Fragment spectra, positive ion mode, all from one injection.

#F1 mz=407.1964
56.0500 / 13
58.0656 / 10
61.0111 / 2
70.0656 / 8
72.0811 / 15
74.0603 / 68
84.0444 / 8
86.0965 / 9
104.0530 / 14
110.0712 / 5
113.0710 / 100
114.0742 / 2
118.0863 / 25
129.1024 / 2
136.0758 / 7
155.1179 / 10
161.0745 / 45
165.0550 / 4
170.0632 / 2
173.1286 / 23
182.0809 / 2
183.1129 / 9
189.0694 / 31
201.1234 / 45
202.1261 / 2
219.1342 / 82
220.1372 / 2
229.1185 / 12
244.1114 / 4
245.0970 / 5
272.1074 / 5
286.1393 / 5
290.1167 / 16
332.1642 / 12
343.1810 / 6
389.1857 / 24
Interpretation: Likely formula C16H30N4O6S ([M+H]+, ion C16H31N4O6S+). (p = 0.99). Retention 123 s.
Peak assignments: 56.0500 C3H6N+; 58.0656 C3H8N+; 70.0656 C4H8N+; 72.0811 C4H10N+; 74.0603 C3H8NO+; 84.0444 C4H6NO+; 86.0965 C5H12N+; 104.0530 C4H10NS+; 110.0712 C5H8N3+; 113.0710 C5H9N2O+; 118.0863 C5H12NO2+; 136.0758 C8H10NO+; 155.1179 C8H15N2O+; 161.0745 C6H13N2OS+; 165.0550 C9H9O3+; 173.1286 C8H17N2O2+; 183.1129 C9H15N2O2+; 201.1234 C9H17N2O3+; 219.1342 C9H19N2O4+ loss of C7H12N2O2S; 229.1185 C10H17N2O4+ loss of C6H14N2O2S; 272.1074 C11H18N3O3S+ loss of C5H13NO3; 286.1393 C12H20N3O5+ loss of C4H11NOS; 290.1167 C11H20N3O4S+ loss of C5H11NO2; 332.1642 C14H26N3O4S+ loss of C2H5NO2; 343.1810 C15H27N4O3S+ loss of CH2O2 + H2O; 389.1857 C16H29N4O5S+ loss of H2O
Possible structures for C16H30N4O6S [M+H]+ (probability): 0.20 CSCCC(NC(=O)CN)C(=O)NC(C(=O)NC(C(=O)O)C(C)C)C(C)O (in silico); 0.80 something else

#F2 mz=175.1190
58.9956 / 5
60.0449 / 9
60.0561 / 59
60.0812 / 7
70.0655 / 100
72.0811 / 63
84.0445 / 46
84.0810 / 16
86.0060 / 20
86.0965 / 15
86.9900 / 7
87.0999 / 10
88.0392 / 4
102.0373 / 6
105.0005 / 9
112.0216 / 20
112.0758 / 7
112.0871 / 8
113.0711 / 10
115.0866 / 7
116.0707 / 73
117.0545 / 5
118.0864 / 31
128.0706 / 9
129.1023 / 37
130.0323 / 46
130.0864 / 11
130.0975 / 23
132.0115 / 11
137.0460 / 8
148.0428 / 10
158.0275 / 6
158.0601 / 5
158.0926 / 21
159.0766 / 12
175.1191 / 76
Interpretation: Composition C6H15N4O2+; not identified further. (p = 1.00). Retention 23 s.
Peak assignments: 60.0449 C2H6NO+ loss of C4H9N3O; 60.0812 C3H10N+ loss of C3H5N3O2; 70.0655 C4H8N+ loss of C2H7N3O2; 72.0811 C4H10N+ loss of C2H5N3O2; 84.0445 C4H6NO+ loss of C2H9N3O; 84.0810 C5H10N+ loss of CH5N3O2; 86.0965 C5H12N+ loss of CH3N3O2; 88.0392 C3H6NO2+ loss of C3H9N3; 112.0871 C5H10N3+ loss of CH5NO2; 113.0711 C5H9N2O+ loss of CH6N2O; 115.0866 C5H11N2O+ loss of CH4N2O; 116.0707 C5H10NO2+ loss of CH5N3; 118.0864 C5H12NO2+ loss of CH3N3; 130.0975 C5H12N3O+ loss of CH3NO; 158.0926 C6H12N3O2+ loss of NH3; 175.1191 precursor

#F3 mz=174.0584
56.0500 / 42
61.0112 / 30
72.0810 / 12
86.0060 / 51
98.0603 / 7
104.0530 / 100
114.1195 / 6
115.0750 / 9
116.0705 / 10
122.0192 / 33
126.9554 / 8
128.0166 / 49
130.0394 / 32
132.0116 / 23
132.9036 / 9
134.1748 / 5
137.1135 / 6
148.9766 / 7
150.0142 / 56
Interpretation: Composition C7H12NO2S+; not identified further. (p = 0.96). Retention 57 s.
Peak assignments: 56.0500 C3H6N+ loss of C4H6O2S; 61.0112 C2H5S+ loss of C5H7NO2; 72.0810 C4H10N+ loss of C3H2O2S; 86.0060 C3H4NS+ loss of C4H8O2; 98.0603 C5H8NO+ loss of C2H4OS; 104.0530 C4H10NS+ loss of C3H2O2; 115.0750 C6H11O2+ loss of CHNS; 116.0705 C5H10NO2+ loss of C2H2S; 122.0192 C7H6S+•; 128.0166 C5H6NOS+ loss of C2H6O; 132.0116 C4H6NO2S+ loss of C3H6

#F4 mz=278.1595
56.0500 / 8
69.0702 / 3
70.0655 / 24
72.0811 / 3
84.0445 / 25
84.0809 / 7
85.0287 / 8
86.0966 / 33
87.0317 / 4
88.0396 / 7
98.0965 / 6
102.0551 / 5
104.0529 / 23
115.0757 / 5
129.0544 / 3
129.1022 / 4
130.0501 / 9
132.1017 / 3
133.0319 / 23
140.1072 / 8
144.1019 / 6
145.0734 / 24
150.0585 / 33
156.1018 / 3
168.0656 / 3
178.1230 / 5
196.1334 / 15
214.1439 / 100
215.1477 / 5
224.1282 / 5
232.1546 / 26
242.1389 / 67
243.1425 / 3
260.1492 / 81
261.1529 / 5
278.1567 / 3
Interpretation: Likely formula C12H23NO6 ([M+H]+, ion C12H24NO6+). (p = 0.94). Retention 26 s.
Peak assignments: 56.0500 C3H6N+; 70.0655 C4H8N+; 84.0445 C4H6NO+ loss of C8H18O5; 84.0809 C5H10N+ loss of C7H14O6; 85.0287 C4H5O2+ loss of C8H19NO4; 86.0966 C5H12N+ loss of C7H12O6; 88.0396 C3H6NO2+ loss of C9H18O4; 98.0965 C6H12N+ loss of C6H12O6; 102.0551 C4H8NO2+ loss of C8H16O4; 115.0757 C6H11O2+ loss of C6H13NO4; 130.0501 C5H8NO3+ loss of C7H16O3; 140.1072 C8H14NO+ loss of C4H10O5; 144.1019 C7H14NO2+ loss of C5H10O4; 178.1230 C11H16NO+ loss of CH8O5; 196.1334 C11H18NO2+ loss of CH6O4; 214.1439 C11H20NO3+ loss of CH2O2 + H2O; 224.1282 C12H18NO3+ loss of 3 H2O; 232.1546 C11H22NO4+ loss of CH2O2; 242.1389 C12H20NO4+ loss of 2 H2O; 260.1492 C12H22NO5+ loss of H2O

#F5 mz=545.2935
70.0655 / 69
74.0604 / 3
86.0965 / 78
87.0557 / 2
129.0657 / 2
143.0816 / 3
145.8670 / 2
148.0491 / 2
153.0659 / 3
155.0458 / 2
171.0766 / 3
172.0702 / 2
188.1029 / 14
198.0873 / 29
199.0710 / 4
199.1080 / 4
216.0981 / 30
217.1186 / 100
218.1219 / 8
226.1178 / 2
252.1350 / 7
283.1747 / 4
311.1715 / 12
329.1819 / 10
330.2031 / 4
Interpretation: Likely formula C23H40N6O9 ([M+H]+, ion C23H41N6O9+). Likely class: Polypeptides. (p = 0.98). Retention 114 s.
Peak assignments: 70.0655 C4H8N+; 86.0965 C5H12N+; 188.1029 C7H14N3O3+; 198.0873 C8H12N3O3+; 216.0981 C8H14N3O4+; 217.1186 C9H17N2O4+; 252.1350 C12H18N3O3+; 311.1715 C14H23N4O4+
Possible structures for C23H40N6O9 [M+H]+ (probability): 0.08 CC(C)CC(NC(=O)C(NC(=O)C(N)CC(N)=O)C(C)O)C(=O)N1CCCC1C(=O)NC(C(=O)O)C(C)O; 0.03 CCC(C)C(NC(=O)C(NC(=O)C(N)CC(N)=O)C(C)O)C(=O)N1CCCC1C(=O)NC(C(=O)O)C(C)O (in silico); 0.89 something else

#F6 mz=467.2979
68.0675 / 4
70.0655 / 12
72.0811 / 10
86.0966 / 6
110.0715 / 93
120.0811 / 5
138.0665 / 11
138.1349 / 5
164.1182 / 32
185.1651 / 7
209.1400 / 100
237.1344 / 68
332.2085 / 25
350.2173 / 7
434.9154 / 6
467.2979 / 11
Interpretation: Likely formula C22H38N6O5 ([M+H]+, ion C22H39N6O5+). Likely class: Polypeptides. (p = 0.92). Retention 120 s.
Peak assignments: 70.0655 C4H8N+; 72.0811 C4H10N+; 86.0966 C5H12N+; 110.0715 C5H8N3+; 120.0811 C8H10N+; 138.0665 C6H8N3O+; 164.1182 C9H14N3+; 185.1651 C10H21N2O+; 209.1400 C10H17N4O+; 237.1344 C11H17N4O2+; 332.2085 C17H26N5O2+ loss of C5H13NO3; 467.2979 precursor

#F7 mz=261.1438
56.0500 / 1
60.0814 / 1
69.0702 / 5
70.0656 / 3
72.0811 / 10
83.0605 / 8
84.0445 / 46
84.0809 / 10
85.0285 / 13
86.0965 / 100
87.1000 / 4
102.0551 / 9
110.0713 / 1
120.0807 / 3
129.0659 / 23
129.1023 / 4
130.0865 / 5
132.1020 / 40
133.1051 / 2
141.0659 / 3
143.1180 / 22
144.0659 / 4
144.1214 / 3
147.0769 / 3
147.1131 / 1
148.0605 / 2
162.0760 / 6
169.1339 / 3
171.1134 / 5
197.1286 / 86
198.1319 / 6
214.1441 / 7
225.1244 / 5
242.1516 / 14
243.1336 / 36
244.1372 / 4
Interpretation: Likely formula C11H20N2O5 ([M+H]+, ion C11H21N2O5+). Likely class: Carboxylic acids and derivatives. (p = 0.96). Retention 32 s.
Peak assignments: 69.0702 C5H9+ loss of C6H12N2O5; 72.0811 C4H10N+ loss of C7H11NO5; 83.0605 C4H7N2+ loss of C7H14O5; 84.0445 C4H6NO+ loss of C7H15NO4; 84.0809 C5H10N+ loss of C6H11NO5; 85.0285 C4H5O2+ loss of C7H16N2O3; 86.0965 C5H12N+ loss of C6H9NO5; 102.0551 C4H8NO2+ loss of C7H13NO3; 129.0659 C5H9N2O2+ loss of C6H12O3; 129.1023 C6H13N2O+ loss of C5H8O4; 130.0865 C6H12NO2+ loss of C5H9NO3; 132.1020 C6H14NO2+ loss of C5H7NO3; 143.1180 C7H15N2O+ loss of C4H6O4; 162.0760 C6H12NO4+ loss of C5H9NO; 171.1134 C8H15N2O2+ loss of C3H6O3; 197.1286 C10H17N2O2+ loss of CH2O2 + H2O; 225.1244 C11H17N2O3+ loss of 2 H2O; 243.1336 C11H19N2O4+ loss of H2O
Possible structures for C11H20N2O5 [M+H]+ (probability): 0.43 glutamylisoleucine, CCC(C)C(NC(=O)C(N)CCC(=O)O)C(=O)O; 0.03 Glu-Leu, CC(C)CC(NC(=O)C(N)CCC(=O)O)C(=O)O; 0.03 gamma-Glu-Ile, CCC(C)C(NC(=O)CCC(N)C(=O)O)C(=O)O; 0.51 something else

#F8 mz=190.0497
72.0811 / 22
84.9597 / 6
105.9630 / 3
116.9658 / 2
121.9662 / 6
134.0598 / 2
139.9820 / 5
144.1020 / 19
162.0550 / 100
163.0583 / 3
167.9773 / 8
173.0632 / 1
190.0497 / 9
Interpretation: Likely formula C10H7NO3 ([M+H]+, ion C10H8NO3+). (p = 0.96). Retention 91 s.
Peak assignments: 162.0550 C9H8NO2+ loss of CO; 190.0497 precursor
Possible structures for C10H7NO3 [M+H]+ (probability): 0.30 Kynurenic acid, O=C(O)c1cc(=O)c2ccccc2[nH]1; 0.05 8-hydroxy-2-quinolinecarboxylic acid, O=C(O)c1ccc2cccc(O)c2n1; 0.65 something else

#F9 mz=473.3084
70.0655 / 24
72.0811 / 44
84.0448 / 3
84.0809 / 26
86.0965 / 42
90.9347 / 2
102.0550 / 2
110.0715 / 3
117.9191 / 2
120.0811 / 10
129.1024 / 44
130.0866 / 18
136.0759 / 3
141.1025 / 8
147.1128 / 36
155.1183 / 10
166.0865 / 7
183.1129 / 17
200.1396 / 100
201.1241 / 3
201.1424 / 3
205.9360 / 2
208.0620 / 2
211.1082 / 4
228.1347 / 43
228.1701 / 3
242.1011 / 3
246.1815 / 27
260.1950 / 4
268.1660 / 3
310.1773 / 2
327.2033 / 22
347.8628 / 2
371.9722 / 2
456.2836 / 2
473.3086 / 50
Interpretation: Likely formula C21H40N6O6 ([M+H]+, ion C21H41N6O6+). (p = 0.97). Retention 32 s.
Peak assignments: 70.0655 C4H8N+; 72.0811 C4H10N+; 84.0809 C5H10N+; 86.0965 C5H12N+; 120.0811 C8H10N+; 129.1024 C6H13N2O+; 130.0866 C6H12NO2+; 141.1025 C7H13N2O+; 147.1128 C6H15N2O2+; 155.1183 C8H15N2O+; 166.0865 C9H12NO2+; 183.1129 C9H15N2O2+; 200.1396 C9H18N3O2+; 211.1082 C10H15N2O3+; 228.1347 C10H18N3O3+; 246.1815 C11H24N3O3+; 327.2033 C15H27N4O4+ loss of C6H14N2O2; 473.3086 precursor
Possible structures for C21H40N6O6 [M+H]+ (probability): 0.17 CC(C)CC(NC(=O)C(N)CC(N)=O)C(=O)NC(C(=O)NC(CCCCN)C(=O)O)C(C)C (in silico); 0.05 CCC(C)C(NC(=O)C(N)CC(N)=O)C(=O)NC(C(=O)NC(CCCCN)C(=O)O)C(C)C (in silico); 0.78 something else

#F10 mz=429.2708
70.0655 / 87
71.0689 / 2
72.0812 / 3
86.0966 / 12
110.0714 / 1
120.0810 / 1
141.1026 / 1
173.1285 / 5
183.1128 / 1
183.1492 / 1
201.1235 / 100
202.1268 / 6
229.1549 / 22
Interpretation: Likely formula C20H36N4O6 ([M+H]+, ion C20H37N4O6+). (p = 0.97). Retention 153 s.
Peak assignments: 70.0655 C4H8N+; 86.0966 C5H12N+; 173.1285 C8H17N2O2+; 201.1235 C9H17N2O3+; 229.1549 C11H21N2O3+
Possible structures for C20H36N4O6 [M+H]+ (probability): 0.07 CC(C)CC(NC(=O)C1CCCN1C(=O)C(NC(=O)C(N)C(C)O)C(C)C)C(=O)O (in silico); 0.05 CCC(C)C(NC(=O)C1CCCN1C(=O)C(NC(=O)C(N)C(C)O)C(C)C)C(=O)O (in silico); 0.88 something else

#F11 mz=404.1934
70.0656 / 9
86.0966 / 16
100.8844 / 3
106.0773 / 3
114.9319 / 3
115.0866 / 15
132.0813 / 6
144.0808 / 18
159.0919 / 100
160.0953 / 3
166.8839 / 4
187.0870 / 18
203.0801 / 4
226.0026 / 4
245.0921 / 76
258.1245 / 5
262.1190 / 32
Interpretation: Likely formula C19H25N5O5 ([M+H]+, ion C19H26N5O5+). (p = 0.98). Retention 115 s.
Peak assignments: 70.0656 C4H8N+; 86.0966 C5H12N+; 115.0866 C5H11N2O+; 132.0813 C9H10N+; 144.0808 C10H10N+; 159.0919 C10H11N2+; 187.0870 C11H11N2O+; 245.0921 C13H13N2O3+ loss of C6H13N3O2; 258.1245 C14H16N3O2+ loss of C5H10N2O3; 262.1190 C13H16N3O3+ loss of C6H10N2O2
Possible structures for C19H25N5O5 [M+H]+ (probability): 0.22 CC(N)C(=O)NC(C)C(=O)NC(Cc1c[nH]c2ccccc12)C(=O)NCC(=O)O (in silico); 0.78 something else

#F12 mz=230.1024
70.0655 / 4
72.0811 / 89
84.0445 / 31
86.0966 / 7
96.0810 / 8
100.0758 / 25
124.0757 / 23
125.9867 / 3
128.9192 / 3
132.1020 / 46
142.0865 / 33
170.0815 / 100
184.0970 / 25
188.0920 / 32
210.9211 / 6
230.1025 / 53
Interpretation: Best ion formula, uncertain: C10H16NO5+. (p = 0.57). Retention 117 s.
Peak assignments: 70.0655 C4H8N+ loss of C6H8O5; 72.0811 C4H10N+ loss of C6H6O5; 84.0445 C4H6NO+ loss of C6H10O4; 86.0966 C5H12N+ loss of C5H4O5; 96.0810 C6H10N+ loss of C4H6O5; 100.0758 C5H10NO+ loss of C5H6O4; 124.0757 C7H10NO+ loss of C3H6O4; 132.1020 C6H14NO2+ loss of C4H2O3; 142.0865 C7H12NO2+ loss of C3H4O3; 170.0815 C8H12NO3+ loss of C2H4O2; 184.0970 C9H14NO3+ loss of CH2O2; 188.0920 C8H14NO4+ loss of C2H2O; 230.1025 precursor

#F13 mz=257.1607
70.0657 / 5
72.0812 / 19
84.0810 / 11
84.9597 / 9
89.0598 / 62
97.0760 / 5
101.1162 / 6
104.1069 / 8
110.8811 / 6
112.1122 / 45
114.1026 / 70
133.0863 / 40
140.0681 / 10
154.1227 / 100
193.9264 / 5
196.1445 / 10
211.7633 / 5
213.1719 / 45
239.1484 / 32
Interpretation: Likely formula C11H20N4O3 ([M+H]+, ion C11H21N4O3+). (p = 0.73). Retention 56 s.
Peak assignments: 70.0657 C4H8N+ loss of C7H13N3O3; 72.0812 C4H10N+ loss of C7H11N3O3; 84.0810 C5H10N+ loss of C6H11N3O3; 97.0760 C5H9N2+ loss of C6H12N2O3; 104.1069 C5H14NO+ loss of C6H7N3O2; 112.1122 C7H14N+ loss of C4H7N3O3; 114.1026 C5H12N3+ loss of C6H9NO3; 154.1227 C9H16NO+ loss of C2H5N3O2; 196.1445 C10H18N3O+ loss of CH3NO2; 213.1719 C10H21N4O+ loss of CO2

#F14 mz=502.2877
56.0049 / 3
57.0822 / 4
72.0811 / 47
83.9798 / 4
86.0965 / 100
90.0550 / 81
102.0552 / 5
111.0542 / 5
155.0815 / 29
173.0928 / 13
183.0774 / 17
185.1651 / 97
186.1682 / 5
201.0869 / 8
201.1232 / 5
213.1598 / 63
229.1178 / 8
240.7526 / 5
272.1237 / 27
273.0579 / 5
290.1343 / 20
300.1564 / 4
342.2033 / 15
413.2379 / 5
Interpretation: Likely formula C22H39N5O8 ([M+H]+, ion C22H40N5O8+). Likely class: Polypeptides. (p = 0.93). Retention 77 s.
Peak assignments: 72.0811 C4H10N+; 86.0965 C5H12N+; 90.0550 C3H8NO2+; 102.0552 C4H8NO2+; 155.0815 C7H11N2O2+; 173.0928 C7H13N2O3+; 183.0774 C8H11N2O3+; 185.1651 C10H21N2O+; 201.0869 C8H13N2O4+; 201.1232 C9H17N2O3+; 213.1598 C11H21N2O2+; 229.1178 C10H17N2O4+; 272.1237 C11H18N3O5+; 290.1343 C11H20N3O6+; 300.1564 C13H22N3O5+; 342.2033 C16H28N3O5+ loss of C6H12N2O3

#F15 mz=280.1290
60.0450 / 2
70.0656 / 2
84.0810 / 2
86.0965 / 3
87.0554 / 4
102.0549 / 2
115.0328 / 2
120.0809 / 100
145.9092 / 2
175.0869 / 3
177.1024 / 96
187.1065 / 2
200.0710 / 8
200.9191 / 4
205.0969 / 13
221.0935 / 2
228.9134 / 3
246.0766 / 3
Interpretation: Likely formula C13H17N3O4 ([M+H]+, ion C13H18N3O4+). (p = 0.98). Retention 47 s.
Peak assignments: 87.0554 C3H7N2O+ loss of C10H11NO3; 120.0809 C8H10N+ loss of C5H8N2O4; 177.1024 C10H13N2O+ loss of C3H5NO3; 200.0710 C12H10NO2+ loss of CH8N2O2; 205.0969 C11H13N2O2+ loss of C2H5NO2
Possible structures for C13H17N3O4 [M+H]+ (probability): 0.16 Gly-Phe-Gly, NCC(=O)NC(Cc1ccccc1)C(=O)NCC(=O)O; 0.07 Gly-Gly-Phe, NCC(=O)NCC(=O)NC(Cc1ccccc1)C(=O)O; 0.06 Phe-Gly-Gly, NC(Cc1ccccc1)C(=O)NCC(=O)NCC(=O)O; 0.71 something else

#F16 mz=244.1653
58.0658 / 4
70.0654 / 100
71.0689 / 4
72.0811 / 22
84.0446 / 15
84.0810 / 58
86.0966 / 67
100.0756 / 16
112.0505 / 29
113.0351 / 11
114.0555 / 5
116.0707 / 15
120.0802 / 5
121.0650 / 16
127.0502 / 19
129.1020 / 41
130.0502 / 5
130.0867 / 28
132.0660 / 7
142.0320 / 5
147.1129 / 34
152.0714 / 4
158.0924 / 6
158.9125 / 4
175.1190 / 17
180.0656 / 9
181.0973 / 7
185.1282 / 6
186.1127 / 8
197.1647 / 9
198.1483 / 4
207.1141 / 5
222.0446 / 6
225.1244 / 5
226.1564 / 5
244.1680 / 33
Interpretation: Likely formula C11H21N3O3 ([M+H]+, ion C11H22N3O3+). (p = 0.95). Retention 28 s.
Peak assignments: 58.0658 C3H8N+ loss of C8H14N2O3; 70.0654 C4H8N+ loss of C7H14N2O3; 72.0811 C4H10N+ loss of C7H12N2O3; 84.0446 C4H6NO+ loss of C7H16N2O2; 84.0810 C5H10N+ loss of C6H12N2O3; 86.0966 C5H12N+ loss of C6H10N2O3; 100.0756 C5H10NO+ loss of C6H12N2O2; 112.0505 C4H6N3O+ loss of C7H16O2; 113.0351 C4H5N2O2+ loss of C7H17NO; 116.0707 C5H10NO2+ loss of C6H12N2O; 120.0802 C8H10N+ loss of C3H12N2O3; 121.0650 C8H9O+ loss of C3H13N3O2; 127.0502 C5H7N2O2+ loss of C6H15NO; 129.1020 C6H13N2O+ loss of C5H9NO2; 130.0502 C5H8NO3+ loss of C6H14N2; 130.0867 C6H12NO2+ loss of C5H10N2O; 132.0660 C5H10NO3+ loss of C6H12N2; 147.1129 C6H15N2O2+ loss of C5H7NO; 152.0714 C8H10NO2+ loss of C3H12N2O; 158.0924 C6H12N3O2+ loss of C5H10O; 181.0973 C9H13N2O2+ loss of C2H9NO; 185.1282 C9H17N2O2+ loss of C2H5NO; 186.1127 C9H16NO3+ loss of C2H6N2; 244.1680 precursor
Possible structures for C11H21N3O3 [M+H]+ (probability): 0.27 prolyllysine, NCCCCC(NC(=O)C1CCCN1)C(=O)O; 0.03 Lysylproline, NCCCCC(N)C(=O)N1CCCC1C(=O)O; 0.70 something else

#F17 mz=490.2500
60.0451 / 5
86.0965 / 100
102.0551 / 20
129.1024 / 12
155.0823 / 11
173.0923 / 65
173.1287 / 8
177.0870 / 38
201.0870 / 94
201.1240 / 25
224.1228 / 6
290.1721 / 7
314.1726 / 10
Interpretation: Likely formula C20H35N5O9 ([M+H]+, ion C20H36N5O9+). (p = 0.98). Retention 73 s.
Peak assignments: 60.0451 C2H6NO+; 86.0965 C5H12N+; 102.0551 C4H8NO2+; 129.1024 C6H13N2O+; 155.0823 C7H11N2O2+; 173.0923 C7H13N2O3+; 173.1287 C8H17N2O2+; 177.0870 C6H13N2O4+; 201.0870 C8H13N2O4+; 201.1240 C9H17N2O3+; 290.1721 C12H24N3O5+

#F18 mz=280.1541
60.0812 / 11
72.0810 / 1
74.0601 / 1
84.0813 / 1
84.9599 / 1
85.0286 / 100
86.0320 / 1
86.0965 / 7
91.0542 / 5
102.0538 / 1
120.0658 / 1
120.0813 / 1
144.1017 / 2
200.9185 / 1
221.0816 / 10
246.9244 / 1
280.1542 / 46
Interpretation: [M]+ of Phenylacetyl-carnitine (C15H22NO4); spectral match. C[N+](C)(C)CC(CC(=O)O)OC(=O)Cc1ccccc1. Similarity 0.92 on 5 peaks. Retention 130 s.
Peak assignments: 60.0812 C3H10N+ protonated trimethylamine; 85.0286 C4H5O2+ acylcarnitine marker; 91.0542 C7H7+ benzyl/tropylium; 144.1017 C7H14NO2+ loss of C8H8O2; 221.0816 C12H13O4+ (*CC(CC(=O)O)OC(=O)Cc1ccccc1); 280.1542 precursor
